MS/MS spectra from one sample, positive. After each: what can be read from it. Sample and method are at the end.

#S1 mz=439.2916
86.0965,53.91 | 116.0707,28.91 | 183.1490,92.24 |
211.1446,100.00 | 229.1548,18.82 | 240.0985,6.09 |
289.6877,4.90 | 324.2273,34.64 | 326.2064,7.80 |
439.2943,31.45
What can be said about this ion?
Likely formula C22H38N4O5 ([M+H]+, ion C22H39N4O5+). Class: Polypeptides. It comes off at 6.7 min.
Candidates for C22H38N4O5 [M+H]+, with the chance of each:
- 7% CC(C)CC(N)C(=O)N1CCCC1C(=O)NC(CC(C)C)C(=O)N1CCCC1C(=O)O (in silico)
- 4% CCC(C)C(N)C(=O)N1CCCC1C(=O)NC(CC(C)C)C(=O)N1CCCC1C(=O)O (in silico)
- 3% CCC(C)C(NC(=O)C1CCCN1C(=O)C(N)CC(C)C)C(=O)N1CCCC1C(=O)O (in silico)
- 86% not listed
Peak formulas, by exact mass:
- 439.2943 = precursor
- 326.2064 = C16H28N3O4+ loss of C6H11NO
- 324.2273 = C17H30N3O3+ loss of C5H9NO2
- 240.0985 = C10H14N3O4+ loss of C12H25NO
- 229.1548 = C11H21N2O3+
- 211.1446 = C11H19N2O2+
- 183.1490 = C10H19N2O+
- 116.0707 = C5H10NO2+
- 86.0965 = C5H12N+

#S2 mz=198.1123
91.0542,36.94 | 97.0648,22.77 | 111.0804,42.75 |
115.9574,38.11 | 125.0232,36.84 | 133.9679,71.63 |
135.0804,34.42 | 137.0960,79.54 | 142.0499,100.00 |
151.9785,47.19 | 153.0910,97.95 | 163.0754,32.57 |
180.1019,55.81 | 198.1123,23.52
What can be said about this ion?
The ion is C10H16NO3+. It comes off at 6.8 min.
Peak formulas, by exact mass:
- 198.1123 = precursor
- 180.1019 = C10H14NO2+ loss of H2O
- 163.0754 = C10H11O2+ loss of H2O + NH3
- 153.0910 = C9H13O2+ loss of CH3NO
- 142.0499 = C6H8NO3+ loss of C4H8
- 137.0960 = C9H13O+ loss of CH3NO2
- 135.0804 = C9H11O+ loss of CH5NO2
- 125.0232 = C6H5O3+ loss of C4H11N
- 111.0804 = C7H11O+ loss of C3H5NO2
- 97.0648 = C6H9O+ loss of C4H7NO2
- 91.0542 = C7H7+ loss of C3H9NO3

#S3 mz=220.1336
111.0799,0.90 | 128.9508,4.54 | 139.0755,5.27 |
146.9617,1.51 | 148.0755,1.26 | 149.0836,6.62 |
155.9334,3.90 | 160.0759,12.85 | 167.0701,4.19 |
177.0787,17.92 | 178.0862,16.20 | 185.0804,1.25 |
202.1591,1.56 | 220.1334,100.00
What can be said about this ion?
The ion is C13H18NO2+. It comes off at 6.8 min.
Peak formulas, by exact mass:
- 220.1334 = precursor
- 178.0862 = C10H12NO2+ loss of C3H6
- 177.0787 = C10H11NO2+•
- 160.0759 = C10H10NO+ loss of C3H8O
- 149.0836 = C9H11NO+•
- 148.0755 = C9H10NO+ loss of C4H8O
- 139.0755 = C8H11O2+ loss of C5H7N
- 111.0799 = C7H11O+ loss of C6H7NO

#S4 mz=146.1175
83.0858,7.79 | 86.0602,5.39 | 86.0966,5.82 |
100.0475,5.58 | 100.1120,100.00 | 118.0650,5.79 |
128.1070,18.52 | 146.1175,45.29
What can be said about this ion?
The ion is C7H16NO2+. It comes off at 6.8 min.
Peak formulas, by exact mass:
- 146.1175 = precursor
- 128.1070 = C7H14NO+ loss of H2O
- 100.1120 = C6H14N+ loss of CH2O2
- 86.0966 = C5H12N+ loss of C2H4O2
- 86.0602 = C4H8NO+ loss of C3H8O
- 83.0858 = C6H11+ loss of CH5NO2

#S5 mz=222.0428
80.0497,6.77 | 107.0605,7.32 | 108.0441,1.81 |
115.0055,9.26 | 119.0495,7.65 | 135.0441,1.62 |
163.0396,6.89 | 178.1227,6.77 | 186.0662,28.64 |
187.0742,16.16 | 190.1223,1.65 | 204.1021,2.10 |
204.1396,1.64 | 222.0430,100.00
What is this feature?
Likely formula C10H8ClN3O ([M+H]+, ion C10H9ClN3O+). It comes off at 6.9 min.
Peak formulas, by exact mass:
- 222.0430 = precursor
- 187.0742 = C10H9N3O+•
- 186.0662 = C10H8N3O+ loss of HCl
- 119.0495 = C8H7O+ loss of C2H2ClN3
- 115.0055 = C4H4ClN2+ loss of C6H5NO
- 108.0441 = C6H6NO+ loss of C4H3ClN2
- 107.0605 = C6H7N2+ loss of C4H2ClNO
- 80.0497 = C5H6N+ loss of C5H3ClN2O

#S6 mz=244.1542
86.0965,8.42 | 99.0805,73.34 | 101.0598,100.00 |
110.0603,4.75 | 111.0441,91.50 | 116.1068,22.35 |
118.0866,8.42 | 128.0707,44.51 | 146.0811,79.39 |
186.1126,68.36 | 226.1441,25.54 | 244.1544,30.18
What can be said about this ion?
The ion is C12H22NO4+. Class: Fatty Acyls. It comes off at 6.9 min.
Peak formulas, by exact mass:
- 244.1544 = precursor
- 226.1441 = C12H20NO3+ loss of H2O
- 186.1126 = C9H16NO3+ loss of C3H6O
- 146.0811 = C6H12NO3+ loss of C6H10O
- 128.0707 = C6H10NO2+ loss of C6H12O2
- 118.0866 = C5H12NO2+ loss of C7H10O2
- 116.1068 = C6H14NO+ loss of C6H8O3
- 111.0441 = C6H7O2+ loss of C6H15NO2
- 110.0603 = C6H8NO+ loss of C6H14O3
- 101.0598 = C5H9O2+ loss of C7H13NO2
- 99.0805 = C6H11O+ loss of C6H11NO3
- 86.0965 = C5H12N+ loss of C7H10O4

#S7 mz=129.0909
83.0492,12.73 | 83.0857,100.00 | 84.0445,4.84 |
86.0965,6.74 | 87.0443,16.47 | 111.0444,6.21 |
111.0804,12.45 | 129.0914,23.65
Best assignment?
Likely formula C7H12O2 ([M+H]+, ion C7H13O2+). Class: Lactones. It comes off at 7.0 min.
Peak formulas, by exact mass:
- 129.0914 = precursor
- 111.0804 = C7H11O+ loss of H2O
- 87.0443 = C4H7O2+ loss of C3H6
- 83.0857 = C6H11+ loss of CH2O2
- 83.0492 = C5H7O+ loss of C2H6O

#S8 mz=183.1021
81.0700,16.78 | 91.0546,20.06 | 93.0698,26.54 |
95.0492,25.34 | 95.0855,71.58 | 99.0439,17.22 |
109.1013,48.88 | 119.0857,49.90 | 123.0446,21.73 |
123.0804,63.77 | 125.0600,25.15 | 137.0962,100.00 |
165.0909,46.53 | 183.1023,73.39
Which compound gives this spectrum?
The ion is C10H15O3+. It comes off at 7.0 min.
Peak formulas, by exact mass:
- 183.1023 = precursor
- 165.0909 = C10H13O2+ loss of H2O
- 137.0962 = C9H13O+ loss of CH2O2
- 125.0600 = C7H9O2+ loss of C3H6O
- 123.0804 = C8H11O+ loss of C2H4O2
- 123.0446 = C7H7O2+ loss of C3H8O
- 119.0857 = C9H11+ loss of CH2O2 + H2O
- 109.1013 = C8H13+ loss of C2H2O3
- 99.0439 = C5H7O2+ loss of C5H8O
- 95.0855 = C7H11+ loss of C3H4O3
- 95.0492 = C6H7O+ loss of C4H8O2
- 93.0698 = C7H9+ loss of C3H6O3
- 91.0546 = C7H7+ loss of C3H8O3
- 81.0700 = C6H9+ loss of C4H6O3

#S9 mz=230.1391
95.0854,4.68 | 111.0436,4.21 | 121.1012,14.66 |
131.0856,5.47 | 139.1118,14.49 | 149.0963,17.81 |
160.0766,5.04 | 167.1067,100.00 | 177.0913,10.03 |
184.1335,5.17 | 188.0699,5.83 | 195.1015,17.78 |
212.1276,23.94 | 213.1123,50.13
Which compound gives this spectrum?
The ion is C11H20NO4+. It comes off at 7.0 min.
Peak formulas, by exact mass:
- 213.1123 = C11H17O4+ loss of NH3
- 212.1276 = C11H18NO3+ loss of H2O
- 195.1015 = C11H15O3+ loss of H2O + NH3
- 184.1335 = C10H18NO2+ loss of CH2O2
- 177.0913 = C11H13O2+ loss of 2 H2O + NH3
- 167.1067 = C10H15O2+ loss of CH5NO2
- 160.0766 = C10H10NO+ loss of CH10O3
- 149.0963 = C10H13O+ loss of CH7NO3
- 139.1118 = C9H15O+ loss of C2H5NO3
- 131.0856 = C10H11+ loss of CH9NO4
- 121.1012 = C9H13+ loss of C2H7NO4
- 111.0436 = C6H7O2+ loss of C5H13NO2
- 95.0854 = C7H11+ loss of C4H9NO4

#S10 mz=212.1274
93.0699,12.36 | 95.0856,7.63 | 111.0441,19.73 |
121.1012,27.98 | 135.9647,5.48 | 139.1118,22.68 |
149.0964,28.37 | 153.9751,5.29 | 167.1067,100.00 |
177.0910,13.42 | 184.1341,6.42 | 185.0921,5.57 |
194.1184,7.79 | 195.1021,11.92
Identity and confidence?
The ion is C11H18NO3+. It comes off at 7.0 min.
Peak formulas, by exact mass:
- 195.1021 = C11H15O3+ loss of NH3
- 194.1184 = C11H16NO2+ loss of H2O
- 184.1341 = C10H18NO2+ loss of CO
- 177.0910 = C11H13O2+ loss of H2O + NH3
- 167.1067 = C10H15O2+ loss of CH3NO
- 149.0964 = C10H13O+ loss of CH5NO2
- 139.1118 = C9H15O+ loss of C2H3NO2
- 121.1012 = C9H13+ loss of C2H5NO3
- 111.0441 = C6H7O2+ loss of C5H11NO
- 95.0856 = C7H11+ loss of C4H7NO3
- 93.0699 = C7H9+ loss of C4H9NO3

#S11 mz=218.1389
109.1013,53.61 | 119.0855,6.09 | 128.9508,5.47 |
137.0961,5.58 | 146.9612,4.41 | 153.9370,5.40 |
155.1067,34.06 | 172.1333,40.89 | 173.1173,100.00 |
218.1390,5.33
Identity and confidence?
The ion is C10H20NO4+. It comes off at 7.1 min.
Peak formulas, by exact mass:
- 218.1390 = precursor
- 173.1173 = C9H17O3+ loss of CH3NO
- 172.1333 = C9H18NO2+ loss of CH2O2
- 155.1067 = C9H15O2+ loss of CH5NO2
- 137.0961 = C9H13O+ loss of CH7NO3
- 119.0855 = C9H11+ loss of CH9NO4
- 109.1013 = C8H13+ loss of C2H7NO4

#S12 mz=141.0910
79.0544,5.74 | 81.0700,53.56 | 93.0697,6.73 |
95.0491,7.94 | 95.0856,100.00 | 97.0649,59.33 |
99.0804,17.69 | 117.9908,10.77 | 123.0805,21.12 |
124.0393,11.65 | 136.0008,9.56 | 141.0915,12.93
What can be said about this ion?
The ion is C8H13O2+. It comes off at 7.1 min.
Candidates, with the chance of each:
- 11% 3-(oxan-2-yl)propanoic acid, O=C(O)CCC1CCCCO1 as [M+H-H2O]+
- 10% Dimedone, CC1(C)CC(=O)CC(=O)C1 as [M+H]+
- 6% 5-(1-hydroxy-2-methylpropyl)oxolan-2-one, CC(C)C(O)C1CCC(=O)O1 as [M+H-H2O]+
- 73% not listed
Peak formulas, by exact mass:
- 141.0915 = precursor
- 123.0805 = C8H11O+ loss of H2O
- 99.0804 = C6H11O+ loss of C2H2O
- 97.0649 = C6H9O+ loss of C2H4O
- 95.0856 = C7H11+ loss of CH2O2
- 95.0491 = C6H7O+ loss of C2H6O
- 93.0697 = C7H9+ loss of CH4O2
- 81.0700 = C6H9+ loss of C2H4O2
- 79.0544 = C6H7+ loss of C2H6O2

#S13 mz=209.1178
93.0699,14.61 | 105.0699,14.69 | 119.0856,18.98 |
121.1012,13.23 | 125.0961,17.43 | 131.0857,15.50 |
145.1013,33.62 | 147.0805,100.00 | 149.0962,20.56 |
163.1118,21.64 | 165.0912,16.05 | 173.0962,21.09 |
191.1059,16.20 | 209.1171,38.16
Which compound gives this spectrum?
The ion is C12H17O3+. It comes off at 7.1 min.
Peak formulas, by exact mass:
- 209.1171 = precursor
- 191.1059 = C12H15O2+ loss of H2O
- 173.0962 = C12H13O+ loss of 2 H2O
- 165.0912 = C10H13O2+ loss of C2H4O
- 163.1118 = C11H15O+ loss of CH2O2
- 149.0962 = C10H13O+ loss of C2H4O2
- 147.0805 = C10H11O+ loss of C2H6O2
- 145.1013 = C11H13+ loss of CH2O2 + H2O
- 131.0857 = C10H11+ loss of C2H6O3
- 125.0961 = C8H13O+ loss of C4H4O2
- 121.1012 = C9H13+ loss of C3H4O3
- 119.0856 = C9H11+ loss of C3H6O3
- 105.0699 = C8H9+ loss of C4H8O3
- 93.0699 = C7H9+ loss of C5H8O3

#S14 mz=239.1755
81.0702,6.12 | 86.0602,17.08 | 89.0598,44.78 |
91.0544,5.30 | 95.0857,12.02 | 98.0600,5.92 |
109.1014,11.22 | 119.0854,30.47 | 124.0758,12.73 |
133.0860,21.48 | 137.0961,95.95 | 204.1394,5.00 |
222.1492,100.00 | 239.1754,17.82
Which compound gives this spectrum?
The ion is C13H23N2O2+. It comes off at 7.1 min.
Peak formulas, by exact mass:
- 239.1754 = precursor
- 222.1492 = C13H20NO2+ loss of NH3
- 137.0961 = C9H13O+ loss of C4H10N2O
- 124.0758 = C7H10NO+ loss of C6H13NO
- 119.0854 = C9H11+ loss of C4H12N2O2
- 109.1014 = C8H13+ loss of C5H10N2O2
- 98.0600 = C5H8NO+ loss of C8H15NO
- 95.0857 = C7H11+ loss of C6H12N2O2
- 91.0544 = C7H7+ loss of C6H16N2O2
- 86.0602 = C4H8NO+ loss of C9H15NO
- 81.0702 = C6H9+ loss of C7H14N2O2

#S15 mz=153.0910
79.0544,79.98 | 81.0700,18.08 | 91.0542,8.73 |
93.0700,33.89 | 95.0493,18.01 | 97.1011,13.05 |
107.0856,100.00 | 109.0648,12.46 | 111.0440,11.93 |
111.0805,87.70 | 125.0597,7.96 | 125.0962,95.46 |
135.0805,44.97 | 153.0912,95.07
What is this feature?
The ion is C9H13O2+. May be an in-source fragment. It comes off at 7.2 min.
Peak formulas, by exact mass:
- 153.0912 = precursor
- 135.0805 = C9H11O+ loss of H2O
- 125.0962 = C8H13O+ loss of CO
- 125.0597 = C7H9O2+ loss of C2H4
- 111.0805 = C7H11O+ loss of C2H2O
- 111.0440 = C6H7O2+ loss of C3H6
- 109.0648 = C7H9O+ loss of C2H4O
- 107.0856 = C8H11+ loss of CH2O2
- 97.1011 = C7H13+ loss of C2O2
- 95.0493 = C6H7O+ loss of C3H6O
- 93.0700 = C7H9+ loss of C2H4O2
- 91.0542 = C7H7+ loss of C2H6O2
- 81.0700 = C6H9+ loss of C3H4O2
- 79.0544 = C6H7+ loss of C3H6O2

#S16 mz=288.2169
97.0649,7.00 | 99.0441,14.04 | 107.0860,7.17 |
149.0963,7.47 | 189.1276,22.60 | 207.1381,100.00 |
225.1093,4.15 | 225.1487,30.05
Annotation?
The ion is C15H30NO4+. It comes off at 7.2 min.
Peak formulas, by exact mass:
- 225.1487 = C13H21O3+ loss of C2H9NO
- 207.1381 = C13H19O2+ loss of C2H11NO2
- 189.1276 = C13H17O+ loss of C2H13NO3
- 149.0963 = C10H13O+ loss of C5H17NO3
- 107.0860 = C8H11+ loss of C7H19NO4
- 99.0441 = C5H7O2+ loss of C10H23NO2
- 97.0649 = C6H9O+ loss of C9H21NO3

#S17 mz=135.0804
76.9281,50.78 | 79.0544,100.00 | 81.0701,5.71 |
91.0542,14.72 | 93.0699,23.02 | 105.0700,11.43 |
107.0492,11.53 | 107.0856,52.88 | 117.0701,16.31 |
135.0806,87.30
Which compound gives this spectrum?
The ion is C9H11O+. May be an in-source fragment of S15. It comes off at 7.2 min.
Peak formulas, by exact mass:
- 135.0806 = precursor
- 117.0701 = C9H9+ loss of H2O
- 107.0856 = C8H11+ loss of CO
- 107.0492 = C7H7O+ loss of C2H4
- 105.0700 = C8H9+ loss of CH2O
- 93.0699 = C7H9+ loss of C2H2O
- 91.0542 = C7H7+ loss of C2H4O
- 81.0701 = C6H9+ loss of C3H2O
- 79.0544 = C6H7+ loss of C3H4O

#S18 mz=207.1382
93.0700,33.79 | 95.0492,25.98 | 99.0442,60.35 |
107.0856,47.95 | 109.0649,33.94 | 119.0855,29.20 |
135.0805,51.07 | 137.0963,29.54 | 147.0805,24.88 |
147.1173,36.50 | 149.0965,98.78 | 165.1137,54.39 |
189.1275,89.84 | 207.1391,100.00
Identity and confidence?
The ion is C13H19O2+. It comes off at 7.2 min.
Peak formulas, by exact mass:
- 207.1391 = precursor
- 189.1275 = C13H17O+ loss of H2O
- 149.0965 = C10H13O+ loss of C3H6O
- 147.1173 = C11H15+ loss of C2H4O2
- 147.0805 = C10H11O+ loss of C3H8O
- 137.0963 = C9H13O+ loss of C4H6O
- 135.0805 = C9H11O+ loss of C4H8O
- 119.0855 = C9H11+ loss of C4H8O2
- 109.0649 = C7H9O+ loss of C6H10O
- 107.0856 = C8H11+ loss of C5H8O2
- 99.0442 = C5H7O2+ loss of C8H12
- 95.0492 = C6H7O+ loss of C7H12O
- 93.0700 = C7H9+ loss of C6H10O2

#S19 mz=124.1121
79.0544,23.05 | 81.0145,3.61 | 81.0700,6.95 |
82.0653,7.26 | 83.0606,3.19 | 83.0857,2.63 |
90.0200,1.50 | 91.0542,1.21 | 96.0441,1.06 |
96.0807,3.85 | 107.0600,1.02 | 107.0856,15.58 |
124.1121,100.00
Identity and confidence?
The ion is C8H14N+. It comes off at 7.2 min.
Peak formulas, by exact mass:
- 124.1121 = precursor
- 107.0856 = C8H11+ loss of NH3
- 96.0807 = C6H10N+ loss of C2H4
- 83.0857 = C6H11+ loss of C2H3N
- 82.0653 = C5H8N+ loss of C3H6
- 81.0700 = C6H9+ loss of C2H5N
- 79.0544 = C6H7+ loss of C2H7N

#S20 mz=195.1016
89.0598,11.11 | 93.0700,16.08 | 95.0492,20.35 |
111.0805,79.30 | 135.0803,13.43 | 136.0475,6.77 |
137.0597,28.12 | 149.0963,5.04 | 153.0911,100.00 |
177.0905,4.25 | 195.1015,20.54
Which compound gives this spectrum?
The ion is C11H15O3+. It comes off at 7.2 min.
Peak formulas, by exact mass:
- 195.1015 = precursor
- 177.0905 = C11H13O2+ loss of H2O
- 153.0911 = C9H13O2+ loss of C2H2O
- 149.0963 = C10H13O+ loss of CH2O2
- 137.0597 = C8H9O2+ loss of C3H6O
- 135.0803 = C9H11O+ loss of C2H4O2
- 111.0805 = C7H11O+ loss of C4H4O2
- 95.0492 = C6H7O+ loss of C5H8O2
- 93.0700 = C7H9+ loss of C4H6O3
